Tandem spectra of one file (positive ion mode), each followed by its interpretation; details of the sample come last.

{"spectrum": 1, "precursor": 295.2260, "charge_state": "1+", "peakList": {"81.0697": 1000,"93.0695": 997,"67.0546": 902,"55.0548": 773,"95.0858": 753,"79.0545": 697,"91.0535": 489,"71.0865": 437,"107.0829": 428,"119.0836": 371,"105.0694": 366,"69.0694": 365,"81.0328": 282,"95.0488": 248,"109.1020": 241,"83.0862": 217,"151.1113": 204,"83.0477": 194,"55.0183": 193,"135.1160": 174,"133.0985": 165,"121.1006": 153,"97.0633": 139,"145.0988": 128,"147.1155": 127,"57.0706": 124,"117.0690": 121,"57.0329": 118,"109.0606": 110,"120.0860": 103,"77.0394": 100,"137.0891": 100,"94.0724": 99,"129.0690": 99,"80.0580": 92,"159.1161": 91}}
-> Main product ions: 93.0695 C7H9+, 81.0697 C6H9+, 67.0546 C5H7+, 55.0548 C4H7+. C18H31O3+; most likely C18H30O3 as [M+H]+. No structure assigned. Estimated probability 0.73. Eluted at 1970 s.

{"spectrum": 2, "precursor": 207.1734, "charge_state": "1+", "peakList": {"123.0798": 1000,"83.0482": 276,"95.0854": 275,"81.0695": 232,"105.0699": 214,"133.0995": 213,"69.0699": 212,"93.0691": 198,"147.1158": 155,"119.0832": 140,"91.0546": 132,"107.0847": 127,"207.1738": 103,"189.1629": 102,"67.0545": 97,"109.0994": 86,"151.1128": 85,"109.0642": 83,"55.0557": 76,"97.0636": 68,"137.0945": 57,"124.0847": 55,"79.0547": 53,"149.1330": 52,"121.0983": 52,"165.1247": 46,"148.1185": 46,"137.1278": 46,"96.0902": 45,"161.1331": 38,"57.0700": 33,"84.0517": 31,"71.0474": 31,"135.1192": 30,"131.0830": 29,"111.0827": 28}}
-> Assigned ions: 123.0798 C8H11O+, 83.0482 C5H7O+. The ion is C14H23O+. Estimated probability 1.00. Eluted at 1971 s.

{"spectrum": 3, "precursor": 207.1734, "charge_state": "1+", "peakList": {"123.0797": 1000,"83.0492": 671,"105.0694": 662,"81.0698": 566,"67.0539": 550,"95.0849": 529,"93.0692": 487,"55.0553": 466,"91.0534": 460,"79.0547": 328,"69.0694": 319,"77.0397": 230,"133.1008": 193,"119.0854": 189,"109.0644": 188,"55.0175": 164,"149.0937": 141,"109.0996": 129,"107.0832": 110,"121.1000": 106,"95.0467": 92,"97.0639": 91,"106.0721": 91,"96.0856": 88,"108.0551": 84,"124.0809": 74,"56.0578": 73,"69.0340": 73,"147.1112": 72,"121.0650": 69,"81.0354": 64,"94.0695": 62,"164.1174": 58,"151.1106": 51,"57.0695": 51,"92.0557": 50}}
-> Fragments: 123.0797 C8H11O+, 105.0694 C8H9+, 83.0492 C5H7O+. The ion is C14H23O+. Estimated probability 1.00. Eluted at 1971 s.

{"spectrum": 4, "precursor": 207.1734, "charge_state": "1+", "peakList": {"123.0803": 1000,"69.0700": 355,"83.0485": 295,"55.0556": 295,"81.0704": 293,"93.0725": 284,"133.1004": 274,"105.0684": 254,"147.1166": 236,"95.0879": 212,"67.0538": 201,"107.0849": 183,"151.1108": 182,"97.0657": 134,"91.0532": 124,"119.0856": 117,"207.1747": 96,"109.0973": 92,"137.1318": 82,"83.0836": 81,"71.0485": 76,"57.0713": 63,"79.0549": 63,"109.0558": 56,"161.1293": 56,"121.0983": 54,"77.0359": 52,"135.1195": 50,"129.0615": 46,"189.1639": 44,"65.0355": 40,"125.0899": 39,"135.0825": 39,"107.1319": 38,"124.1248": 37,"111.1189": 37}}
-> Fragments: 123.0803 C8H11O+, 69.0700 C5H9+. The ion is C14H23O+. Estimated probability 1.00. Eluted at 1977 s.

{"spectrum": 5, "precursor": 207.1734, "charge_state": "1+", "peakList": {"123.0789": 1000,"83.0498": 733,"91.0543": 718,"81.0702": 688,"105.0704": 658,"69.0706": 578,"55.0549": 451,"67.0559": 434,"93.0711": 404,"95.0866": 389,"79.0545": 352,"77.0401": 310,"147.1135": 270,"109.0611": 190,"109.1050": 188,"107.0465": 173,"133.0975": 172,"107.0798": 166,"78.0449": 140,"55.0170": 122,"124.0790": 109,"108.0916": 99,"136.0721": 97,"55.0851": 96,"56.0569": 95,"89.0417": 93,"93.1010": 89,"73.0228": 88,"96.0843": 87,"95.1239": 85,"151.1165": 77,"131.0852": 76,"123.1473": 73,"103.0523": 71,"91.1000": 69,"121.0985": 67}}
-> The ion is C14H23O+. Estimated probability 0.91. Eluted at 1978 s.
Candidates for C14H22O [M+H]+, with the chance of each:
CC1CC2=C(CC1C=O)C(C)(C)CCC2 (0.05)
C=C1CCC2C(=O)CCC(C(C)C)C2C1 (0.04)
Mayurone, CC1(C)CCCC2(C)CCC(=O)C3CC312 (0.03)
something else (0.88)

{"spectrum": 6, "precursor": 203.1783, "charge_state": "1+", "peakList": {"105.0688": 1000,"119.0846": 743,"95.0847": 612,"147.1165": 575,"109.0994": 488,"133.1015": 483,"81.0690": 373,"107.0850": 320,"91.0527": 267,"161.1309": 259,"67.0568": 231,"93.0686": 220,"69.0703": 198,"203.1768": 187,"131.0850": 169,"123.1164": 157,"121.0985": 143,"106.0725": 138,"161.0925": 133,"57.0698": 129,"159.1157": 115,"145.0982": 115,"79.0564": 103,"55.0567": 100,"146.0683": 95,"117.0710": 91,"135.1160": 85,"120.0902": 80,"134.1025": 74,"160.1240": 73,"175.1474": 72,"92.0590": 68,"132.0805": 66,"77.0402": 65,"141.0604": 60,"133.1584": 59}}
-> The ion is C15H23+. Estimated probability 1.00. Eluted at 1981 s.

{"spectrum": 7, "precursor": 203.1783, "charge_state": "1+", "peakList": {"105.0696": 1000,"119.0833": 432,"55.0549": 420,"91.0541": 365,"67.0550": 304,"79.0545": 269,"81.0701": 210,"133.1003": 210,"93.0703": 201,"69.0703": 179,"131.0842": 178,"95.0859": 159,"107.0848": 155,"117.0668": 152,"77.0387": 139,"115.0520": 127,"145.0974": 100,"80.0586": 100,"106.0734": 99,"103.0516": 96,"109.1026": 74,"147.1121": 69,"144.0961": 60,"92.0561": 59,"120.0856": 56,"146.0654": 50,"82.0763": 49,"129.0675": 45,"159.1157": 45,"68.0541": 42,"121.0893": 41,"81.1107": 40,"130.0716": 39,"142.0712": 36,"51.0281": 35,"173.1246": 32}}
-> Fragments: 105.0696 C8H9+, 91.0541 C7H7+, 81.0701 C6H9+, 79.0545 C6H7+, 67.0550 C5H7+, 55.0549 C4H7+. The ion is C15H23+. Estimated probability 1.00. Eluted at 1982 s.
Candidates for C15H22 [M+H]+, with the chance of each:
Calamenene, Cc1ccc2c(c1)C(C(C)C)CCC2C (0.12)
something else (0.88)

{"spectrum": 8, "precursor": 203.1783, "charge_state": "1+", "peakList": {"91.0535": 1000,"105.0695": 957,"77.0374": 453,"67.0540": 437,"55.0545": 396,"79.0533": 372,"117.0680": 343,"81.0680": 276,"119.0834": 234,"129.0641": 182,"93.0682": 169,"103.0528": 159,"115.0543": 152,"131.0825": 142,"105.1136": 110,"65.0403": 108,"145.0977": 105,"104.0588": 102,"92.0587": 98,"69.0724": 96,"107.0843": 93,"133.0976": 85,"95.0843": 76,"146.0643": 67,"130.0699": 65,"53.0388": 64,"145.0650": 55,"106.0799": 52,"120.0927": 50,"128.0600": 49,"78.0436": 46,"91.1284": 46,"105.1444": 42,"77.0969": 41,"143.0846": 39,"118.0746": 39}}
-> Main product ions: 105.0695 C8H9+, 91.0535 C7H7+, 79.0533 C6H7+, 77.0374 C6H5+, 67.0540 C5H7+, 55.0545 C4H7+. The ion is C15H23+. Estimated probability 1.00. Eluted at 1982 s.

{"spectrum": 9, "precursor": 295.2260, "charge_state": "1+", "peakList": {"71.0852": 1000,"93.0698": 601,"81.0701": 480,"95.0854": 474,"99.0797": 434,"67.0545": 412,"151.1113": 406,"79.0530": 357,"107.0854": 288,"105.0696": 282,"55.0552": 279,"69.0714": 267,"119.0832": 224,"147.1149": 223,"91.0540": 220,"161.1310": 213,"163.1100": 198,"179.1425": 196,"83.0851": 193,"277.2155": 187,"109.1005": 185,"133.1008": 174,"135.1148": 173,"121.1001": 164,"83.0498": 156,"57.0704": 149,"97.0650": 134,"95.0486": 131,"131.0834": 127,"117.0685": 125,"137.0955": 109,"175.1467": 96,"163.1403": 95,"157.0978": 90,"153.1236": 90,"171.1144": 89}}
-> Main product ions: 95.0854 C7H11+, 93.0698 C7H9+, 81.0701 C6H9+, 71.0852 C5H11+. Tentative composition C18H31O3+. Estimated probability 0.80. Eluted at 1982 s.

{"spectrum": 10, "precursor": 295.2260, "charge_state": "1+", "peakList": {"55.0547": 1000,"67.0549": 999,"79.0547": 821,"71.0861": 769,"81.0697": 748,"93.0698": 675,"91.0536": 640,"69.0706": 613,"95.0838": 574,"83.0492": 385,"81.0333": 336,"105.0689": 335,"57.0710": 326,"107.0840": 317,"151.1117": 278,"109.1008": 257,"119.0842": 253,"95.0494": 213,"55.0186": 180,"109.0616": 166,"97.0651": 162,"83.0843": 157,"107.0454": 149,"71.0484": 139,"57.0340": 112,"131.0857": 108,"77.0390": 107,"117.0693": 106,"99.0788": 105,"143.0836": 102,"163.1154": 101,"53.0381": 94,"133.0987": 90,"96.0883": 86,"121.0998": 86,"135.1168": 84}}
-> Main product ions: 79.0547 C6H7+, 71.0861 C5H11+, 67.0549 C5H7+, 55.0547 C4H7+. C18H31O3+; most likely C18H30O3 as [M+H]+. No structure assigned. Estimated probability 0.73. Eluted at 1983 s.

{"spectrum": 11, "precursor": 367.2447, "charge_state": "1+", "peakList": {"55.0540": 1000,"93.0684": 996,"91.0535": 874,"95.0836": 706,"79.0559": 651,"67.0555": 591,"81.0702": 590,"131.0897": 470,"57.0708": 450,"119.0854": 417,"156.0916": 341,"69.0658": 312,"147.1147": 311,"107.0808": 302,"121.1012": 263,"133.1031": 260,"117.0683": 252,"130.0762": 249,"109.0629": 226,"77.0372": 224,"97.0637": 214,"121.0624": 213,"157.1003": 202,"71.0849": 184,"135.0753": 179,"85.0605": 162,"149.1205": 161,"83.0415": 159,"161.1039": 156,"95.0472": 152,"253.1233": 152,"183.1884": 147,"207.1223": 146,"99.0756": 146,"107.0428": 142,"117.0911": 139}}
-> The ion is C21H35O5+. Estimated probability 0.96. Eluted at 1988 s.

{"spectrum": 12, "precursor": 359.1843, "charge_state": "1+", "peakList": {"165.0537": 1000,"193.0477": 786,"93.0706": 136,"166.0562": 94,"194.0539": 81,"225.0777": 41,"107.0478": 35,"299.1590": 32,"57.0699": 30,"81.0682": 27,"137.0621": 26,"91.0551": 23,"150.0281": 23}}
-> No confident match or formula. Eluted at 1988 s.

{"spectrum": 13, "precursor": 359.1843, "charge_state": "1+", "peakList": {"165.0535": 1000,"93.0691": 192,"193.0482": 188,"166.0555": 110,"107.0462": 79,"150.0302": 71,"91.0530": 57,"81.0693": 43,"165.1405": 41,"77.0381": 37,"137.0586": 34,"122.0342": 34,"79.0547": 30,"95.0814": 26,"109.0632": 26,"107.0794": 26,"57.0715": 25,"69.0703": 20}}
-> Unknown. Eluted at 1988 s.

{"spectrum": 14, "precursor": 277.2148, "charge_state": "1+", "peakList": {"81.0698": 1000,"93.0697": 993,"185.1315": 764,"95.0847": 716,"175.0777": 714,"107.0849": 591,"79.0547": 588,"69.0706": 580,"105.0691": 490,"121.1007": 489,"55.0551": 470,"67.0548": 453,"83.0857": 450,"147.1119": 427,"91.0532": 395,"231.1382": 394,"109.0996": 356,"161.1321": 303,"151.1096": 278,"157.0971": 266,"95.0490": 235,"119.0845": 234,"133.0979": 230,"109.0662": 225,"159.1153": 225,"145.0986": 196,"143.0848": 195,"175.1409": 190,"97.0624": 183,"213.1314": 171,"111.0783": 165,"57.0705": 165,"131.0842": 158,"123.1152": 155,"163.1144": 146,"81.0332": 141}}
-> Peaks explained: 107.0849 C8H11+, 95.0847 C7H11+, 93.0697 C7H9+, 81.0698 C6H9+, 79.0547 C6H7+, 69.0706 C5H9+. The ion is C18H29O2+. Estimated probability 1.00. Eluted at 1990 s.

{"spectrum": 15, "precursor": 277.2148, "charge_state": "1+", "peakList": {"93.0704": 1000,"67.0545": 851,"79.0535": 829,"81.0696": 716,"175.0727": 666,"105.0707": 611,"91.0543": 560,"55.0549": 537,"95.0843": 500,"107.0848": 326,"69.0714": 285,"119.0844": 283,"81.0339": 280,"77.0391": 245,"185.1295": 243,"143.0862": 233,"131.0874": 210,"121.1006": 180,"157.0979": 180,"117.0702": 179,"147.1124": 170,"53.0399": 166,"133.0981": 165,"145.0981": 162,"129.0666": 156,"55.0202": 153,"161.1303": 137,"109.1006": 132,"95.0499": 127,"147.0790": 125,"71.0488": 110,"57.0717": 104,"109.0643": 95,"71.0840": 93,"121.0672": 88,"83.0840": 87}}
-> Peaks explained: 93.0704 C7H9+, 81.0696 C6H9+, 79.0535 C6H7+, 67.0545 C5H7+. The ion is C18H29O2+. Estimated probability 1.00. Eluted at 1990 s.

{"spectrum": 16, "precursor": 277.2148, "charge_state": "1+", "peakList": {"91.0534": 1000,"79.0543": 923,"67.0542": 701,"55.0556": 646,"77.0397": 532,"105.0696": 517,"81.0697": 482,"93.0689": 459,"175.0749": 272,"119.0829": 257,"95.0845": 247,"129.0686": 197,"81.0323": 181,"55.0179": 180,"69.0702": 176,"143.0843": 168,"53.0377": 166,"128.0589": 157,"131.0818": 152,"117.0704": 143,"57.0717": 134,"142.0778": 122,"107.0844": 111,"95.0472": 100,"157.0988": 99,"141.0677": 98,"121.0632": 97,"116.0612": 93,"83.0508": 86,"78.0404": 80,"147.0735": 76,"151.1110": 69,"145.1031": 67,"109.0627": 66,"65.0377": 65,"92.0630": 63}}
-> Fragments: 91.0534 C7H7+, 79.0543 C6H7+, 67.0542 C5H7+. The ion is C18H29O2+. Estimated probability 1.00. Eluted at 1991 s.

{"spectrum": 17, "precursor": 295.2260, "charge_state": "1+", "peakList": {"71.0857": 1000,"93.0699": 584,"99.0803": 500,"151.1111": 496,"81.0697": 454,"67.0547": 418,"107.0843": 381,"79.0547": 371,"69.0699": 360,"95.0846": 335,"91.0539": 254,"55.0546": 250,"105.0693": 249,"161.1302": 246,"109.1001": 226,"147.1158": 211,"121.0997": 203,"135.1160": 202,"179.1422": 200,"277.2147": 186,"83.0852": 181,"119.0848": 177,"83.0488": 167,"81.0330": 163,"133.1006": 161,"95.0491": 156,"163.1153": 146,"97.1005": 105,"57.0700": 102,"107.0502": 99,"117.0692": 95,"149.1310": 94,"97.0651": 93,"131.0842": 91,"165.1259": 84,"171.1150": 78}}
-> Fragment formulas: 151.1111 C10H15O+, 99.0803 C6H11O+, 93.0699 C7H9+, 71.0857 C5H11+. The ion is C18H31O3+. Estimated probability 1.00. Eluted at 1992 s.

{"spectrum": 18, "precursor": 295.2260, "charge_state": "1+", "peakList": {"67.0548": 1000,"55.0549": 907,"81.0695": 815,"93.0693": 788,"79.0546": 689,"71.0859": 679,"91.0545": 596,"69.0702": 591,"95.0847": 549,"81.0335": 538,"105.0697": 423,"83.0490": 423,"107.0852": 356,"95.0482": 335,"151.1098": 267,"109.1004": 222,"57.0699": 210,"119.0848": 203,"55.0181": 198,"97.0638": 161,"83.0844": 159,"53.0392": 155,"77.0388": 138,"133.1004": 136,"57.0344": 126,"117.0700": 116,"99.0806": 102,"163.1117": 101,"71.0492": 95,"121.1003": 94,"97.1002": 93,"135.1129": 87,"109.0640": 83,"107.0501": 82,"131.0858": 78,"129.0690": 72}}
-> Assigned ions: 81.0695 C6H9+, 67.0548 C5H7+, 55.0549 C4H7+. C18H31O3+; most likely C18H30O3 as [M+H]+. No structure assigned. Estimated probability 0.74. Eluted at 1992 s.

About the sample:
Organism or sample type: Sarcandra hainanensis
MS platform: 6520B Q-TOF LC/MS
Study design: UPLC-MS/MS profiling of a Sarcandra hainanensis plant extract to discover lindenane sesquiterpenoids. Runs differ only by the precursor m/z range acquired; there is no comparison between experimental groups.
Sample: material: plant extract
Data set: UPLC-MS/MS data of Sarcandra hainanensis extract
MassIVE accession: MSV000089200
